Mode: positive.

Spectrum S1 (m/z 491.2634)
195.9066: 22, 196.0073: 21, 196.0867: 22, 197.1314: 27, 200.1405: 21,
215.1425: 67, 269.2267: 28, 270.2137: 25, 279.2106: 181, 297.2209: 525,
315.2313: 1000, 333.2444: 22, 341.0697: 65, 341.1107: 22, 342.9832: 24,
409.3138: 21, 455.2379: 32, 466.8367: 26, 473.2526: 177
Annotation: Ion formula C27H39O8+; adduct and structure open. Retention 6.5 min.
Fragment ions: 215.1425 = C15H19O+; 279.2106 = C21H27+; 297.2209 = C21H29O+ loss of C6H10O7; 315.2313 = C21H31O2+ loss of C6H8O6; 473.2526 = C27H37O7+ loss of H2O

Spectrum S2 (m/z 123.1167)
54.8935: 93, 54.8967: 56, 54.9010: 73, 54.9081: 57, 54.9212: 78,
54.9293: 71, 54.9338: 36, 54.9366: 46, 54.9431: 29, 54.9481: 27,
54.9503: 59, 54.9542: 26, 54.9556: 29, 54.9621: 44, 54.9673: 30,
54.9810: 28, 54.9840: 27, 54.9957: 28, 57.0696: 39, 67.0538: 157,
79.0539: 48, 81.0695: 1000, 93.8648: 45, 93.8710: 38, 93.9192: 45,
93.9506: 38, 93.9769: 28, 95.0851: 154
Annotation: Ion formula C9H15+; adduct and structure open. Retention 6.9 min.
Fragment ions: 67.0538 = C5H7+ loss of C4H8; 79.0539 = C6H7+ loss of C3H8; 81.0695 = C6H9+ loss of C3H6; 95.0851 = C7H11+ loss of C2H4

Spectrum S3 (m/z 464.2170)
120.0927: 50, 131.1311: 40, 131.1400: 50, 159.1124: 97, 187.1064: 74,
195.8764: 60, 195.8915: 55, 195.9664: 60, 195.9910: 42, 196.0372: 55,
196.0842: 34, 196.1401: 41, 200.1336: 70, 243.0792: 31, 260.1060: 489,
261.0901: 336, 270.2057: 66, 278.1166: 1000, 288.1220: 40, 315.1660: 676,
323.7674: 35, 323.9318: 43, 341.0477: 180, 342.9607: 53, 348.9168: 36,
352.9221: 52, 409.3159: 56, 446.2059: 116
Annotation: Likely formula C18H33N5O7S ([M+H]+, ion C18H34N5O7S+). Retention 4.2 min.
Fragment ions: 159.1124 = C7H15N2O2+; 187.1064 = C8H15N2O3+; 196.1401 = C5H18N5O3+; 260.1060 = C10H18N3O3S+; 261.0901 = C10H17N2O4S+; 270.2057 = C15H28NO3+ loss of C3H6N4O4S; 278.1166 = C10H20N3O4S+ loss of C8H14N2O3; 315.1660 = C13H23N4O5+ loss of C5H11NO2S; 446.2059 = C18H32N5O6S+ loss of H2O

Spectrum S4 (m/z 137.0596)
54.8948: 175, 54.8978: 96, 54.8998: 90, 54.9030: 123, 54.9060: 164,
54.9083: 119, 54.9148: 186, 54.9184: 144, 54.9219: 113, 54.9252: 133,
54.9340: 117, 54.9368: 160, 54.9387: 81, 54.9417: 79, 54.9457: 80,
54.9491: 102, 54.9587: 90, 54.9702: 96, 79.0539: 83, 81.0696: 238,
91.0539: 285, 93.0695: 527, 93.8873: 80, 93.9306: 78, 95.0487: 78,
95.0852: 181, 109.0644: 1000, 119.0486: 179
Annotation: Ion formula C8H9O2+; adduct and structure open. Retention 4.5 min.
Ranked candidates for C8H8O2 [M+H]+: alpha-Methyl-2-furanacrolein, CC(C=O)=Cc1ccco1 0.09; 3-(5-Methyl-2-furyl)prop-2-enal, Cc1ccc(C=CC=O)o1 0.07; 6,7-Dihydro-4(5H)-benzofuranone, O=C1CCCc2occc21 0.04; other 0.80
Fragment ions: 79.0539 = C6H7+ loss of C2H2O2; 81.0696 = C6H9+ loss of C2O2; 91.0539 = C7H7+ loss of CH2O2; 93.0695 = C7H9+ loss of CO2; 95.0487 = C6H7O+ loss of C2H2O; 109.0644 = C7H9O+ loss of CO; 119.0486 = C8H7O+ loss of H2O

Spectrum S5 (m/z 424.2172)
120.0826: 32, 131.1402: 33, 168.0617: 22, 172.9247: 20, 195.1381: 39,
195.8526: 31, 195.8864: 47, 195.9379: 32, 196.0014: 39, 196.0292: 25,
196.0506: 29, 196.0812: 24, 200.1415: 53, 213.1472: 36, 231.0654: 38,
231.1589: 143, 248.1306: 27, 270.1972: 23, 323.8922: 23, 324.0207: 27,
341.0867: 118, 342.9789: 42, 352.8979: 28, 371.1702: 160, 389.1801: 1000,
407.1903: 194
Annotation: Likely formula C18H30O10 ([M+NH4]+, ion C18H34NO10+). Retention 6.4 min.
Fragment ions: 231.1589 = C12H23O4+ loss of C6H11NO6; 371.1702 = C18H27O8+ loss of 2 H2O + NH3; 389.1801 = C18H29O9+ loss of H2O + NH3; 407.1903 = C18H31O10+ loss of NH3

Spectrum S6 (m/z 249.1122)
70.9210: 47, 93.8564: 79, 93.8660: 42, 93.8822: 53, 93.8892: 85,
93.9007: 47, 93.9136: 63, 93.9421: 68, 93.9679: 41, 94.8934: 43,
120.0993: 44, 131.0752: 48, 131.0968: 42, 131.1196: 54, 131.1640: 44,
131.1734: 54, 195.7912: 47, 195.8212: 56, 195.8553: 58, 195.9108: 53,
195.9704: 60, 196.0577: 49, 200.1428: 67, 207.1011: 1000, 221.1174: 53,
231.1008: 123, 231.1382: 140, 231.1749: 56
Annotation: Ion formula C14H17O4+; adduct and structure open. Retention 7.1 min.
Fragment ions: 207.1011 = C12H15O3+ loss of C2H2O; 221.1174 = C13H17O3+ loss of CO; 231.1008 = C14H15O3+ loss of H2O

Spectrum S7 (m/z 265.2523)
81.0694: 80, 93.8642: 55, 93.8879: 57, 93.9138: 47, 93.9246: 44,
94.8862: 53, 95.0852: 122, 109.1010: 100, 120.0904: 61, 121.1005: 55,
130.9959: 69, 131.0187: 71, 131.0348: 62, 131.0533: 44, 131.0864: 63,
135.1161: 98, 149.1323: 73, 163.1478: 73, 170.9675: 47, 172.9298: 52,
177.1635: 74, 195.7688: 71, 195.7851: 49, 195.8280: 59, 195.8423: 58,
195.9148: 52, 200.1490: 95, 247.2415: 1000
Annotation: Ion formula C18H33O+; adduct and structure open. Retention 10.8 min.
Fragment ions: 81.0694 = C6H9+ loss of C12H24O; 95.0852 = C7H11+ loss of C11H22O; 109.1010 = C8H13+ loss of C10H20O; 121.1005 = C9H13+ loss of C9H20O; 135.1161 = C10H15+ loss of C8H18O; 149.1323 = C11H17+ loss of C7H16O; 163.1478 = C12H19+ loss of C6H14O; 177.1635 = C13H21+ loss of C5H12O; 247.2415 = C18H31+ loss of H2O

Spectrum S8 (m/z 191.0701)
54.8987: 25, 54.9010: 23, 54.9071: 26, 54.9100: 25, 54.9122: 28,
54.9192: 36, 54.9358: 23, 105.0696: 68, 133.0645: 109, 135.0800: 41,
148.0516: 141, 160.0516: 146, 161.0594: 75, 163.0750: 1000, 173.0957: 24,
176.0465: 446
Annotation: Ion formula C11H11O3+; adduct and structure open. Retention 6.1 min.
Fragment ions: 105.0696 = C8H9+ loss of C3H2O3; 133.0645 = C9H9O+ loss of C2H2O2; 135.0800 = C9H11O+ loss of C2O2; 148.0516 = C9H8O2+•; 160.0516 = C10H8O2+•; 161.0594 = C10H9O2+ loss of CH2O; 163.0750 = C10H11O2+ loss of CO; 176.0465 = C10H8O3+•

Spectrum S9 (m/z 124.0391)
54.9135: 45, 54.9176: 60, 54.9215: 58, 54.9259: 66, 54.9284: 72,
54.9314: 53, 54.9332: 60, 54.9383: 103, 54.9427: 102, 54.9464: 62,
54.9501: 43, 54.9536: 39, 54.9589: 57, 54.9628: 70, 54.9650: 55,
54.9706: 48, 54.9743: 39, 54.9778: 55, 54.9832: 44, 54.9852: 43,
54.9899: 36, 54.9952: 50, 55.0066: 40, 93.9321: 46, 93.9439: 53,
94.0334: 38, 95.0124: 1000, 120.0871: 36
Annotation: Ion formula C6H6NO2+; adduct and structure open. Retention 2.8 min.
Fragment ions: 95.0124 = C5H3O2+ loss of CH3N

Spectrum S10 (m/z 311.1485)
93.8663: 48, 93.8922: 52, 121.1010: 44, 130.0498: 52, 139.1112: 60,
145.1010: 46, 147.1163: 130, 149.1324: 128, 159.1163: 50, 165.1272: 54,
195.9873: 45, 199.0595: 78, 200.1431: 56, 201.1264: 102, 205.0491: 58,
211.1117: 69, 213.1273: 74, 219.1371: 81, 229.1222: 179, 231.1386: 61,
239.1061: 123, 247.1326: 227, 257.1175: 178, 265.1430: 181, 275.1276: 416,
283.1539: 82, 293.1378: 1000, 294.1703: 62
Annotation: Likely formula C16H22O6 ([M+H]+, ion C16H23O6+). Retention 5.9 min.
Fragment ions: 121.1010 = C9H13+ loss of C7H10O6; 139.1112 = C9H15O+ loss of C7H8O5; 145.1010 = C11H13+ loss of C5H10O6; 147.1163 = C11H15+ loss of C5H8O6; 149.1324 = C11H17+ loss of C5H6O6; 159.1163 = C12H15+ loss of C4H8O6; 165.1272 = C11H17O+ loss of C5H6O5; 199.0595 = C9H11O5+ loss of C7H12O; 201.1264 = C14H17O+ loss of C2H6O5; 211.1117 = C15H15O+ loss of CH8O5; 213.1273 = C15H17O+ loss of CH6O5; 219.1371 = C14H19O2+ loss of C2H4O4; 229.1222 = C15H17O2+ loss of CH6O4; 239.1061 = C16H15O2+ loss of H8O4; 247.1326 = C15H19O3+ loss of CH2O2 + H2O; 257.1175 = C16H17O3+ loss of 3 H2O; 265.1430 = C15H21O4+ loss of CH2O2; 275.1276 = C16H19O4+ loss of 2 H2O; 283.1539 = C15H23O5+ loss of CO; 293.1378 = C16H21O5+ loss of H2O

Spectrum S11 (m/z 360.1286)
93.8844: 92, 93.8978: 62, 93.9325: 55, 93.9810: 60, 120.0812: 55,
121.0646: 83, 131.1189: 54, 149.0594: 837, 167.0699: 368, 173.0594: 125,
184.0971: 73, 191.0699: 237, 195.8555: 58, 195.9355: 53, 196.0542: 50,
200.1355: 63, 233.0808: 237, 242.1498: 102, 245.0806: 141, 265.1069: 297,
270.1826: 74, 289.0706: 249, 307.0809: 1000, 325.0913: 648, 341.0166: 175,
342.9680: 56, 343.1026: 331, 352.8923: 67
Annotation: Likely formula C15H18O9 ([M+NH4]+, ion C15H22NO9+). Class: Organooxygen compounds. Retention 4.7 min.
Fragment ions: 121.0646 = C8H9O+; 149.0594 = C9H9O2+; 167.0699 = C9H11O3+ loss of C6H11NO6; 173.0594 = C11H9O2+ loss of C4H13NO7; 184.0971 = C9H14NO3+ loss of C6H8O6; 191.0699 = C11H11O3+ loss of C4H11NO6; 233.0808 = C13H13O4+ loss of C2H9NO5; 245.0806 = C14H13O4+ loss of CH9NO5; 265.1069 = C14H17O5+ loss of CH5NO4; 289.0706 = C15H13O6+ loss of H9NO3; 307.0809 = C15H15O7+ loss of 2 H2O + NH3; 325.0913 = C15H17O8+ loss of H2O + NH3; 343.1026 = C15H19O9+ loss of NH3

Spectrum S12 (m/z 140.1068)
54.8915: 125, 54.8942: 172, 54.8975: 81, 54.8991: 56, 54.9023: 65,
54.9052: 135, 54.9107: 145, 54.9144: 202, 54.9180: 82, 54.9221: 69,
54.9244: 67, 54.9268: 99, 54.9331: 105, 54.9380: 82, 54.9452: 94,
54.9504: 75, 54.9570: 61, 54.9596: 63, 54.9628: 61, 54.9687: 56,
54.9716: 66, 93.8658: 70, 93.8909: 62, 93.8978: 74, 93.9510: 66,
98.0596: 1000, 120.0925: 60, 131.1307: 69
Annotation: Ion formula C8H14NO+; adduct and structure open. Retention 4.2 min.
Fragment ions: 98.0596 = C5H8NO+ loss of C3H6

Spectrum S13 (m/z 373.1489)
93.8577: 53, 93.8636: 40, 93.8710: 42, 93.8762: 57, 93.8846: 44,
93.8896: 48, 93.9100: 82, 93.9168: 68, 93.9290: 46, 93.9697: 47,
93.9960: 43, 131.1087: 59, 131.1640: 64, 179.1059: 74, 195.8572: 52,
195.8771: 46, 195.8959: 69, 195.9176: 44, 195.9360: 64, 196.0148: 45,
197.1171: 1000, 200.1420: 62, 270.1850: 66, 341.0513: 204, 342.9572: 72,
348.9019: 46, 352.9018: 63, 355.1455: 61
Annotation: Ion formula C17H25O9+; adduct and structure open. Retention 5.2 min.
Fragment ions: 179.1059 = C11H15O2+ loss of C6H10O7; 197.1171 = C11H17O3+ loss of C6H8O6

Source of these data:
Species: Homo sapiens
Acquired on: LTQ Orbitrap
Study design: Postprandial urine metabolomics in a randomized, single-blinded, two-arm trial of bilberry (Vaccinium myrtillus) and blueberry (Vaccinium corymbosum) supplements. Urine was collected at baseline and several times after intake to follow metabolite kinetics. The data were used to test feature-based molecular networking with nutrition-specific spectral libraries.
Method: positive ionization, DDA, LTQ Orbitrap
Material: urine
Treatment: bilberry (Vaccinium myrtillus) supplement
Time: 48 h
Title: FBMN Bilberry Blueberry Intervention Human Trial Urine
